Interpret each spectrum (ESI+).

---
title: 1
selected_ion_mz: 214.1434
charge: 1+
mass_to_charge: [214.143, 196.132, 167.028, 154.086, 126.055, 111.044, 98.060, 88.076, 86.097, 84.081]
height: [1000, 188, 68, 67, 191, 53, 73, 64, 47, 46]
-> Composition C11H20NO3+; not identified further. Estimated probability 1.00. Eluted at 8.8 min.
Fragment ions: 84.081 C5H10N+ | 86.097 C5H12N+ | 88.076 C4H10NO+ | 98.060 C5H8NO+ | 111.044 C6H7O2+ | 126.055 C6H8NO2+ loss of C5H12O | 154.086 C8H12NO2+ loss of C3H8O | 214.143 C11H20NO3+ precursor

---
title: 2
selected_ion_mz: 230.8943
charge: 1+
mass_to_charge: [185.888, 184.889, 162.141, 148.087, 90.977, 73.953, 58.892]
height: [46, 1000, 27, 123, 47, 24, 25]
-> No annotation. Eluted at 8.7 min.

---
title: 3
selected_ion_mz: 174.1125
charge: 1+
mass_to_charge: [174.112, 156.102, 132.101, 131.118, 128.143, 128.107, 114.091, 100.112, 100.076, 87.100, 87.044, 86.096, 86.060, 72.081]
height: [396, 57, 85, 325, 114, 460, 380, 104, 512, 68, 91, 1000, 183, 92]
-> C8H16NO3+; most likely C8H15NO3 as [M+H]+. No structure assigned. Estimated probability 0.99. Eluted at 8.6 min.
Structure candidates for C8H15NO3 [M+H]+, most likely first: 0.30 N-acetyl-l-leucine, CC(=O)NC(CC(C)C)C(=O)O | 0.07 N-Acetyl-allo-isoleucine, CCC(C)C(NC(C)=O)C(=O)O | 0.04 N-acetyl-d-norleucine, CCCCC(NC(C)=O)C(=O)O | 0.59 other
Fragment ions: 72.081 C4H10N+ | 86.060 C4H8NO+ loss of C4H8O2 | 86.096 C5H12N+ loss of C3H4O3 | 87.044 C4H7O2+ loss of C4H9NO | 100.076 C5H10NO+ loss of C3H6O2 | 100.112 C6H14N+ loss of C2H2O3 | 114.091 C6H12NO+ loss of C2H4O2 | 128.107 C7H14NO+ loss of CH2O2 | 132.101 C6H14NO2+ loss of C2H2O | 156.102 C8H14NO2+ loss of H2O | 174.112 C8H16NO3+ precursor

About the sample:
Mass spectrometer: Q Exactive
Study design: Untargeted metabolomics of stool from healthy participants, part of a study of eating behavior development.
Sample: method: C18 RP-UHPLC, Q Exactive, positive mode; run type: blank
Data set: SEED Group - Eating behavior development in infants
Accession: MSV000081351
